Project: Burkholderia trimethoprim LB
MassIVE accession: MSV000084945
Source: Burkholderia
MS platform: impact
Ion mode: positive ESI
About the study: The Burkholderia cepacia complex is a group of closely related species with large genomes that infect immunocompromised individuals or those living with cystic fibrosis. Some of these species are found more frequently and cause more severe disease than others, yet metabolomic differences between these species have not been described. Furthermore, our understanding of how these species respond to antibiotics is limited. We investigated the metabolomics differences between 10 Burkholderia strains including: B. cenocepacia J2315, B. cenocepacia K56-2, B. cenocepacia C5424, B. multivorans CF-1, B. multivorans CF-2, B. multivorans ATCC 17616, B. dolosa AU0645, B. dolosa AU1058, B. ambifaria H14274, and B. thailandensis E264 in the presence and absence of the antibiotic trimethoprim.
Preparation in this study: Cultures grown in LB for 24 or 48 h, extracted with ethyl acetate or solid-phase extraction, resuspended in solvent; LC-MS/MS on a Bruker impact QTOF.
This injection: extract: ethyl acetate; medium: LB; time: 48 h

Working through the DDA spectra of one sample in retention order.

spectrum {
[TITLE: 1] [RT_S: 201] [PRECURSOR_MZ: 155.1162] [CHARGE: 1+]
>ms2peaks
Peak: 70.0656 / 7 C4H8N+ (C4H7NO lost)
Peak: 86.0967 / 5 C5H12N+ (C3H3NO lost)
Peak: 98.0971 / 5 C6H12N+ (C2H3NO lost)
Peak: 99.0548 / 8 C4H7N2O+ (C4H8 lost)
Peak: 111.0550 / 11 C5H7N2O+ (C3H8 lost)
Peak: 112.0629 / 32
Peak: 127.1224 / 21 C7H15N2+ (CO lost)
Peak: 153.0651 / 5
Peak: 153.1010 / 14
Peak: 155.1174 / 100 C8H15N2O+ (precursor)
}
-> C8H15N2O+; most likely C8H14N2O as [M+H]+. No structure assigned. Confidence 0.97.
Candidates for C8H14N2O [M+H]+, with the chance of each: 2-butyl-1-methylimidazol-4-ol, CCCCc1nc(O)cn1C, p=19%; 1-methyl-2-(2-methylpropyl)imidazol-4-ol, CC(C)Cc1nc(O)cn1C, p=13%; 5-butyl-2-methyl-1H-imidazol-4-ol, CCCCc1[nH]c(C)nc1O, p=5%; none of these, p=63%

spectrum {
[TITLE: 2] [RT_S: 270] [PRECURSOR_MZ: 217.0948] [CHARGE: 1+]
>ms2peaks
Peak: 70.0659 / 5 C4H8N+
Peak: 72.0449 / 6 C3H6NO+
Peak: 100.0395 / 99 C4H6NO2+
Peak: 103.0548 / 5 C8H7+
Peak: 105.0706 / 8 C8H9+
Peak: 118.0651 / 77 C8H8N+ (C4H5NO2 lost)
Peak: 119.0680 / 6
Peak: 120.0811 / 6 C8H10N+ (C4H3NO2 lost)
Peak: 130.0652 / 100 C9H8N+ (C3H5NO2 lost)
Peak: 131.0690 / 8
Peak: 157.0759 / 74 C10H9N2+ (C2H4O2 lost)
Peak: 158.0600 / 25 C10H8NO+ (C2H5NO lost)
Peak: 171.0924 / 9 C11H11N2+ (CH2O2 lost)
Peak: 172.1116 / 17
Peak: 175.0865 / 92 C10H11N2O+ (C2H2O lost)
Peak: 176.0890 / 12
Peak: 199.0859 / 7 C12H11N2O+ (H2O lost)
Peak: 217.0977 / 19 C12H13N2O2+ (precursor)
}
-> Ion formula C12H13N2O2+; adduct and structure open. Likely class: Indoles and derivatives. Confidence 1.00.

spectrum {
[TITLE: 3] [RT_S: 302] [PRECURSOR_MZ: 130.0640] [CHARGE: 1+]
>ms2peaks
Peak: 77.0393 / 14 C6H5+ (C3H3N lost)
Peak: 103.0541 / 18 C8H7+ (HCN lost)
Peak: 128.0492 / 5
Peak: 130.0652 / 100 C9H8N+ (precursor)
}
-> Ion formula C9H8N+; adduct and structure open. Confidence 1.00.

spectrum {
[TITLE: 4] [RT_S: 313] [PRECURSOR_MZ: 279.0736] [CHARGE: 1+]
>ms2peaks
Peak: 205.0766 / 10 C14H9N2+ (C2H2O3 lost)
Peak: 206.0835 / 45 C14H10N2+•
Peak: 207.0896 / 14
Peak: 233.0716 / 4 C15H9N2O+ (CH2O2 lost)
Peak: 235.0862 / 8 C15H11N2O+ (CO2 lost)
Peak: 279.0765 / 100 C16H11N2O3+ (precursor)
}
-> C16H11N2O3+; most likely C16H10N2O3 as [M+H]+. No structure assigned. Confidence 0.95.
Candidates for C16H10N2O3 [M+H]+, with the chance of each: O=C(O)C(=O)c1c[nH]c2c1ccc1c3ccccc3[nH]c12, p=11%; O=C(O)c1ccc(-c2nccc3c2[nH]c2ccccc23)o1 (in silico), p=9%; none of these, p=80%

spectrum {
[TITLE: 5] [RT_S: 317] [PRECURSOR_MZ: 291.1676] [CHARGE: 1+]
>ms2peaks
Peak: 86.0967 / 15 C5H12N+
Peak: 105.0707 / 5 C8H9+
Peak: 132.0809 / 43 C9H10N+
Peak: 178.0861 / 100 C10H12NO2+
Peak: 179.0893 / 12
Peak: 291.1703 / 14 C16H23N2O3+ (precursor)
}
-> C16H23N2O3+; most likely C16H22N2O3 as [M+H]+. No structure assigned. Likely class: Carboxylic acids and derivatives. Confidence 0.99.
Candidates for C16H22N2O3 [M+H]+, with the chance of each: CCC(C)C(N)C(=O)N1Cc2ccccc2CC1C(=O)O, p=14%; CC(C)CC(N)C(=O)N1Cc2ccccc2CC1C(=O)O, p=12%; none of these, p=74%

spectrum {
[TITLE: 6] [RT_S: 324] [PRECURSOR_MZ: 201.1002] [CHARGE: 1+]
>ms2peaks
Peak: 86.0959 / 5
Peak: 91.0546 / 5 C7H7+
Peak: 95.0605 / 64 C5H7N2+
Peak: 96.0633 / 5
Peak: 115.0536 / 4 C9H7+ (C3H6N2O lost)
Peak: 123.0551 / 39 C6H7N2O+ (C6H6 lost)
Peak: 201.1018 / 100 C12H13N2O+ (precursor)
}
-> C12H13N2O+; most likely C12H12N2O as [M+H]+. No structure assigned. Confidence 0.96.

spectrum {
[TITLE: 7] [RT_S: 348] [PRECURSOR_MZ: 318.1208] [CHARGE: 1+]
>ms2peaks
Peak: 120.0446 / 1 C7H6NO+
Peak: 130.0651 / 3 C9H8N+
Peak: 144.0806 / 3 C10H10N+
Peak: 154.0652 / 2 C11H8N+
Peak: 156.0679 / 1
Peak: 171.0913 / 19 C11H11N2+
Peak: 172.0948 / 2
Peak: 181.0758 / 5 C12H9N2+
Peak: 182.0835 / 16 C12H10N2+•
Peak: 183.0864 / 2
Peak: 197.0948 / 1
Peak: 232.0978 / 1
Peak: 272.1173 / 3 C18H14N3+ (CH2O2 lost)
Peak: 273.1255 / 4 C18H15N3+•
Peak: 274.1334 / 5 C18H16N3+ (CO2 lost)
Peak: 275.1360 / 1
Peak: 303.0987 / 2
Peak: 318.1232 / 100 C19H16N3O2+ (precursor)
}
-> Ion formula C19H16N3O2+; adduct and structure open. Confidence 0.95.

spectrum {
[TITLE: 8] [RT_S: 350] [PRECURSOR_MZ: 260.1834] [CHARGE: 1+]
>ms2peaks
Peak: 86.0964 / 8 C5H12N+
Peak: 91.0538 / 4
Peak: 100.0759 / 100 C5H10NO+
Peak: 101.0599 / 6 C5H9O2+
Peak: 101.0786 / 8
Peak: 103.0536 / 5 C8H7+
Peak: 107.0486 / 5 C7H7O+
Peak: 118.0869 / 5 C5H12NO2+
Peak: 120.0809 / 48 C8H10N+
Peak: 188.1441 / 4 C13H18N+ (H8O4 lost)
Peak: 216.1371 / 4
Peak: 242.1741 / 14 C13H24NO3+ (H2O lost)
Peak: 260.1854 / 17 C13H26NO4+ (precursor)
}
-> Ion formula C13H26NO4+; adduct and structure open. Confidence 1.00.

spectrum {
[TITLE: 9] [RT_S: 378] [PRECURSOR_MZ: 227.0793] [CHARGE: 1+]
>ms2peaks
Peak: 154.0652 / 19 C11H8N+ (C2H3NO2 lost)
Peak: 155.0611 / 8 C10H7N2+ (C3H4O2 lost)
Peak: 157.0761 / 11 C10H9N2+ (C3H2O2 lost)
Peak: 164.0496 / 4
Peak: 167.0615 / 7
Peak: 181.0761 / 57 C12H9N2+ (CH2O2 lost)
Peak: 182.0604 / 9 C12H8NO+ (CH3NO lost)
Peak: 185.0713 / 7 C11H9N2O+ (C2H2O lost)
Peak: 191.0625 / 7
Peak: 209.0710 / 26 C13H9N2O+ (H2O lost)
Peak: 210.0758 / 5
Peak: 227.0815 / 100 C13H11N2O2+ (precursor)
}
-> C13H11N2O2+; most likely C13H10N2O2 as [M+H]+. No structure assigned. Confidence 0.99.
Candidates for C13H10N2O2 [M+H]+, with the chance of each: Sphecoline G, CC(=O)c1nc(O)cc2c1[nH]c1ccccc12, p=46%; 4-methyl-1,10-dihydro-1,10-phenanthroline-2,9-dione, Cc1cc(=O)[nH]c2c1ccc1ccc(=O)[nH]c12, p=7%; C=C(O)c1c[nH]c2c(=O)[nH]c3ccccc3c12, p=3%; CC(=O)c1cc(=O)[nH]c2[nH]c3ccccc3c12 (in silico), p=3%; none of these, p=41%

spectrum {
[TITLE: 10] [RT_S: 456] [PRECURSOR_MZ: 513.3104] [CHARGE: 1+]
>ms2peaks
Peak: 266.1732 / 17 C13H25NNaO3+
Peak: 267.1573 / 2
Peak: 267.1764 / 4
Peak: 268.1517 / 100 C12H23NNaO4+
Peak: 269.1553 / 13
}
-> Ion formula C24H46N2NaO8+; adduct and structure open. This ion alone may not settle the call. Confidence 0.96.

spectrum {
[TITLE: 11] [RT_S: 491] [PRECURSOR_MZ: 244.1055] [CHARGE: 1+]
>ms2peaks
Peak: 70.0658 / 6 C4H8N+
Peak: 102.0557 / 9 C4H8NO2+
Peak: 120.0657 / 10
Peak: 120.0804 / 18 C8H10N+
Peak: 154.0736 / 9
Peak: 182.0704 / 10 C11H8N3+ (C2H6O2 lost)
Peak: 196.0870 / 17 C12H10N3+ (CH4O2 lost)
Peak: 197.0947 / 100 C12H11N3+•
Peak: 198.1001 / 19
Peak: 226.0968 / 43 C13H12N3O+ (H2O lost)
Peak: 227.0997 / 5
Peak: 244.1075 / 74 C13H14N3O2+ (precursor)
}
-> C13H14N3O2+; most likely C13H13N3O2 as [M+H]+. No structure assigned. Confidence 0.78.

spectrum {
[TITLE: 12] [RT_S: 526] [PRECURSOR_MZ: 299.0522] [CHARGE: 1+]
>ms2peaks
Peak: 91.0542 / 5
Peak: 119.0480 / 4
Peak: 123.0076 / 6
Peak: 145.0282 / 15 C9H5O2+
Peak: 151.0022 / 4
Peak: 181.0131 / 32 C8H5O5+
Peak: 185.0587 / 5 C12H9O2+
Peak: 243.0650 / 5 C14H11O4+ (C2O2 lost)
Peak: 271.0597 / 5 C15H11O5+ (CO lost)
Peak: 282.0518 / 11 C16H10O5+•
Peak: 297.0764 / 8
Peak: 299.0544 / 100 C16H11O6+ (precursor)
}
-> C16H11O6+; most likely C16H10O6 as [M+H]+. No structure assigned. Confidence 0.93.
Candidates for C16H10O6 [M+H]+, with the chance of each: Irisone B, O=c1c(-c2ccccc2O)coc2cc3c(c(O)c12)OCO3, p=27%; Irilone, O=c1c(-c2ccc(O)cc2)coc2cc3c(c(O)c12)OCO3, p=10%; O=c1cc(-c2ccccc2O)oc2cc3c(c(O)c12)OCO3 (in silico), p=6%; none of these, p=57%

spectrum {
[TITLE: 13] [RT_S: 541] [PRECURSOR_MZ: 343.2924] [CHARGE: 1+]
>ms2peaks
Peak: 70.0665 / 6
Peak: 116.0703 / 16 C5H10NO2+
Peak: 240.0748 / 5
Peak: 240.2318 / 100 C15H30NO+
Peak: 241.2353 / 15
Peak: 335.1494 / 8
Peak: 343.2962 / 7 C19H39N2O3+ (precursor)
}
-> Ion formula C19H39N2O3+; adduct and structure open. Likely class: Carboxylic acids and derivatives. Confidence 0.99.

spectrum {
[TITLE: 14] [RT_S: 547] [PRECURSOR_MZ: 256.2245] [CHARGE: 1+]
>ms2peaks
Peak: 67.0546 / 6 C5H7+
Peak: 69.0701 / 5 C5H9+
Peak: 81.0702 / 14 C6H9+
Peak: 95.0858 / 20 C7H11+
Peak: 109.1009 / 10 C8H13+
Peak: 210.2212 / 100 C14H28N+ (CH2O2 lost)
Peak: 211.2251 / 16
Peak: 256.2266 / 47 C15H30NO2+ (precursor)
}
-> C15H30NO2+; most likely C15H29NO2 as [M+H]+. No structure assigned. Confidence 0.98.

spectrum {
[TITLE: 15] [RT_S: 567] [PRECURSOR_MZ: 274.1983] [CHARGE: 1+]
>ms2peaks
Peak: 81.0708 / 6 C6H9+
Peak: 84.0446 / 8
Peak: 85.1010 / 6 C6H13+
Peak: 87.0444 / 11 C4H7O2+
Peak: 95.0852 / 8 C7H11+
Peak: 100.0751 / 7
Peak: 102.0551 / 100 C4H8NO2+
Peak: 103.0568 / 5
Peak: 120.0652 / 84 C4H10NO3+
Peak: 155.1427 / 14 C10H19O+
Peak: 274.2021 / 11 C14H28NO4+ (precursor)
}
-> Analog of GABA-C10:0 (CCCCCCCCCC(=O)NCCCC(=O)O); mass difference +15.9949, +O. Likely C14H27NO4, observed as [M+H]+. Suggests an extra oxygen (hydroxylated or oxidized form).

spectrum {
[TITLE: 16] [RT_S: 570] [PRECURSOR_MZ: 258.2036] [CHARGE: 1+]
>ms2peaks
Peak: 86.0965 / 95 C5H12N+
Peak: 87.1004 / 6
Peak: 109.1011 / 3 C8H13+
Peak: 127.1114 / 13 C8H15O+
Peak: 132.1018 / 100 C6H14NO2+
Peak: 133.1044 / 9
Peak: 169.1226 / 4
Peak: 212.2002 / 8 C13H26NO+ (CH2O2 lost)
Peak: 258.2065 / 4 C14H28NO3+ (precursor)
}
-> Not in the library, but it fragments like Leu-C7:0 (CCCCCCC(=O)NC(CC(C)C)C(=O)O) offset by +14.0157 = +CH2. Likely C14H27NO3, observed as [M+H]+. Suggests one more CH2 (methylated form or homolog).

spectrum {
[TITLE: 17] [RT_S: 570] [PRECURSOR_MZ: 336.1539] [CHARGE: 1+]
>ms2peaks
Peak: 81.0702 / 5 C6H9+
Peak: 123.1168 / 12 C9H15+
Peak: 124.1121 / 56 C8H14N+
Peak: 125.1162 / 4
Peak: 136.0522 / 100 C8H8O2+•
Peak: 137.0562 / 6
Peak: 138.0485 / 26
Peak: 162.0681 / 7
Peak: 242.1384 / 7
Peak: 336.1565 / 57 C19H23NNaO3+ (precursor)
}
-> Ion formula C19H23NNaO3+; adduct and structure open. This ion alone may not settle the call. Confidence 0.97.

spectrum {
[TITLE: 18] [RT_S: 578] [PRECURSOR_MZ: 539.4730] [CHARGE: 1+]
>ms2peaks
Peak: 95.0855 / 4 C7H11+
Peak: 109.1007 / 2
Peak: 123.1162 / 2
Peak: 224.2369 / 75 C15H30N+
Peak: 225.2397 / 10
Peak: 270.2422 / 100 C16H32NO2+
Peak: 271.2448 / 16
}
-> Ion formula C32H63N2O4+; adduct and structure open. Confidence 1.00.

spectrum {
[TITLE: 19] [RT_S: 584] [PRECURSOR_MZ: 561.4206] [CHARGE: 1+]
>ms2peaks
Peak: 81.0696 / 3
Peak: 95.0857 / 4 C7H11+
Peak: 109.1009 / 3
Peak: 120.0808 / 30 C8H10N+
Peak: 127.1108 / 3
Peak: 166.0860 / 44 C9H12NO2+
Peak: 167.0893 / 4
Peak: 224.2371 / 73 C15H30N+
Peak: 225.2398 / 12
Peak: 270.2422 / 100 C16H32NO2+
Peak: 271.2465 / 18
Peak: 292.1909 / 35 C17H26NO3+
Peak: 293.1974 / 5
}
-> The ion is best explained as C33H57N2O5+.

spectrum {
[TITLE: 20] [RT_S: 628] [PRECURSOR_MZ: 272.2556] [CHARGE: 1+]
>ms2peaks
Peak: 69.0703 / 3
Peak: 83.0857 / 6 C6H11+
Peak: 97.1012 / 3
Peak: 226.2528 / 100 C15H32N+ (CH2O2 lost)
Peak: 227.2557 / 23
Peak: 272.2579 / 47 C16H34NO2+ (precursor)
}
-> Ion formula C16H34NO2+; adduct and structure open. Likely class: Carboxylic acids and derivatives. Confidence 1.00.

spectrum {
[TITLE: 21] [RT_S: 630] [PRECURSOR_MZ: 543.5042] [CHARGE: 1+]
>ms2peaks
Peak: 129.0917 / 3
Peak: 226.2523 / 100 C15H32N+
Peak: 227.2560 / 15
Peak: 272.2218 / 3
Peak: 272.2580 / 81 C16H34NO2+
Peak: 273.2612 / 16
}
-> Ion formula C32H67N2O4+; adduct and structure open. Confidence 0.99.

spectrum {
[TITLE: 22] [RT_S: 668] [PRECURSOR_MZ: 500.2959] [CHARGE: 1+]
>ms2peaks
Peak: 81.0698 / 3
Peak: 93.0699 / 7 C7H9+
Peak: 106.0648 / 9 C7H8N+
Peak: 107.0860 / 5 C8H11+
Peak: 118.0649 / 4 C8H8N+
Peak: 134.0599 / 20 C8H8NO+
Peak: 150.0546 / 100 C8H8NO2+
Peak: 151.0574 / 9
Peak: 162.0548 / 4 C9H8NO2+
Peak: 190.0854 / 15 C11H12NO2+
Peak: 218.1169 / 5 C13H16NO2+
Peak: 230.1164 / 14
Peak: 231.1188 / 3
Peak: 298.1790 / 14
Peak: 446.2691 / 4
Peak: 448.2854 / 5
Peak: 464.2817 / 5
}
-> C29H42NO6+; most likely C29H41NO6 as [M+H]+. No structure assigned. Confidence 0.92.

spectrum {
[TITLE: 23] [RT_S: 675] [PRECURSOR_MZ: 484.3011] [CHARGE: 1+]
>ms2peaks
Peak: 81.0702 / 6 C6H9+
Peak: 106.0651 / 27 C7H8N+
Peak: 109.0648 / 5 C7H9O+
Peak: 119.0857 / 5 C9H11+
Peak: 133.1005 / 6 C10H13+
Peak: 134.0597 / 44 C8H8NO+
Peak: 146.0969 / 5 C10H12N+
Peak: 150.0545 / 100 C8H8NO2+
Peak: 151.0574 / 7
Peak: 151.1112 / 12 C10H15O+
Peak: 190.0857 / 6 C11H12NO2+
Peak: 430.2741 / 16 C29H36NO2+ (3 H2O lost)
Peak: 431.2772 / 5
Peak: 448.2838 / 48 C29H38NO3+ (2 H2O lost)
Peak: 449.2865 / 15
Peak: 466.2945 / 26 C29H40NO4+ (H2O lost)
Peak: 467.2967 / 9
Peak: 484.3047 / 5 C29H42NO5+ (precursor)
}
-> Ion formula C29H42NO5+; adduct and structure open. Confidence 0.92.

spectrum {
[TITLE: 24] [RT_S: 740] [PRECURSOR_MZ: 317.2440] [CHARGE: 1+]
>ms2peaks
Peak: 81.0701 / 22 C6H9+
Peak: 93.0697 / 21 C7H9+
Peak: 95.0855 / 35 C7H11+
Peak: 105.0695 / 16 C8H9+
Peak: 107.0854 / 40 C8H11+
Peak: 109.1011 / 23 C8H13+
Peak: 119.0852 / 24 C9H11+
Peak: 121.1005 / 32 C9H13+
Peak: 123.1165 / 12 C9H15+
Peak: 133.1005 / 14 C10H13+
Peak: 135.1166 / 27 C10H15+
Peak: 147.1172 / 16 C11H15+
Peak: 149.1322 / 11 C11H17+
Peak: 161.1325 / 9 C12H17+
Peak: 175.1470 / 13
Peak: 177.1637 / 22 C13H21+
Peak: 203.1786 / 18 C15H23+
Peak: 317.2465 / 100 C21H33O2+ (precursor)
}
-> Ion formula C21H33O2+; adduct and structure open. Confidence 1.00.

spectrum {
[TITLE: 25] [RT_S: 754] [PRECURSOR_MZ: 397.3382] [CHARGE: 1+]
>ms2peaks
Peak: 70.0654 / 63 C4H8N+
Peak: 81.0700 / 3
Peak: 95.0855 / 2
Peak: 100.0760 / 9 C5H10NO+
Peak: 112.0753 / 58 C6H10NO+
Peak: 113.0791 / 4
Peak: 129.1017 / 26 C6H13N2O+
Peak: 130.0853 / 2
Peak: 130.1052 / 2
Peak: 147.1130 / 10 C6H15N2O2+
Peak: 320.2943 / 3
Peak: 337.3194 / 5
Peak: 379.3311 / 100 C23H43N2O2+ (H2O lost)
Peak: 380.3344 / 26
Peak: 381.3369 / 3
Peak: 397.3423 / 23 C23H45N2O3+ (precursor)
}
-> C23H45N2O3+; most likely C23H44N2O3 as [M+H]+. No structure assigned. Likely class: Carboxylic acids and derivatives. Confidence 0.86.

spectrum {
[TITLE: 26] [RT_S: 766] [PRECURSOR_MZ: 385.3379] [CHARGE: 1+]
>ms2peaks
Peak: 70.0652 / 80 C4H8N+
Peak: 71.0690 / 4
Peak: 88.0757 / 3
Peak: 95.0854 / 3
Peak: 100.0758 / 10 C5H10NO+
Peak: 112.0754 / 67 C6H10NO+
Peak: 113.0787 / 4
Peak: 129.1018 / 28 C6H13N2O+
Peak: 130.0862 / 3
Peak: 147.1124 / 11 C6H15N2O2+
Peak: 296.2944 / 6 C19H38NO+ (C3H7NO2 lost)
Peak: 308.2950 / 6 C20H38NO+ (C2H7NO2 lost)
Peak: 325.3207 / 4 C20H41N2O+ (C2H4O2 lost)
Peak: 367.3315 / 100 C22H43N2O2+ (H2O lost)
Peak: 368.3349 / 23
Peak: 385.3414 / 28 C22H45N2O3+ (precursor)
}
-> C22H45N2O3+; most likely C22H44N2O3 as [M+H]+. No structure assigned. Likely class: Carboxylic acids and derivatives. Confidence 0.95.

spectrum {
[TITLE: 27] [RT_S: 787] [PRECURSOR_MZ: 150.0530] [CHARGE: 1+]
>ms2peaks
Peak: 77.0384 / 9 C6H5+ (C2H3NO2 lost)
Peak: 79.0541 / 4 C6H7+ (C2HNO2 lost)
Peak: 94.0653 / 5 C6H8N+ (C2O2 lost)
Peak: 104.0495 / 10 C7H6N+ (CH2O2 lost)
Peak: 106.0648 / 3 C7H8N+ (CO2 lost)
Peak: 121.0291 / 4 C7H5O2+ (CH3N lost)
Peak: 122.0596 / 4 C7H8NO+ (CO lost)
Peak: 150.0544 / 100 C8H8NO2+ (precursor)
}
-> Ion formula C8H8NO2+; adduct and structure open. Confidence 1.00.

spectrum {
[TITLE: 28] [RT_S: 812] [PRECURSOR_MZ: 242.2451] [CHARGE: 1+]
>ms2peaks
Peak: 70.0658 / 5 C4H8N+
Peak: 74.0600 / 11 C3H8NO+
Peak: 83.0869 / 5
Peak: 88.0758 / 40 C4H10NO+
Peak: 95.0856 / 4 C7H11+
Peak: 98.0610 / 4
Peak: 102.0916 / 22 C5H12NO+
Peak: 116.1067 / 5 C6H14NO+
Peak: 120.0809 / 10
Peak: 154.0749 / 7
Peak: 242.2476 / 100 C15H32NO+ (precursor)
}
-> C15H32NO+; most likely C15H31NO as [M+H]+. No structure assigned. Confidence 0.94.
Candidates for C15H31NO [M+H]+, with the chance of each: Pentadecanamide, CCCCCCCCCCCCCCC(N)=O, p=45%; none of these, p=55%

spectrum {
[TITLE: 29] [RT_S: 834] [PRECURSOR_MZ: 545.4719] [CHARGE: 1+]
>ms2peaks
Peak: 69.0702 / 7 C5H9+
Peak: 83.0858 / 26 C6H11+
Peak: 85.1012 / 4 C6H13+
Peak: 97.1008 / 33 C7H13+
Peak: 111.1166 / 23 C8H15+
Peak: 123.1166 / 4
Peak: 125.1320 / 11 C9H17+
Peak: 139.1478 / 6 C10H19+
Peak: 153.1630 / 4
Peak: 227.2364 / 100 C15H31O+
Peak: 228.2392 / 21
Peak: 245.2470 / 4
Peak: 273.2440 / 6
Peak: 543.4323 / 9
}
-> Best ion formula, uncertain: C32H65O6+. This ion alone may not settle the call. Confidence 0.88.
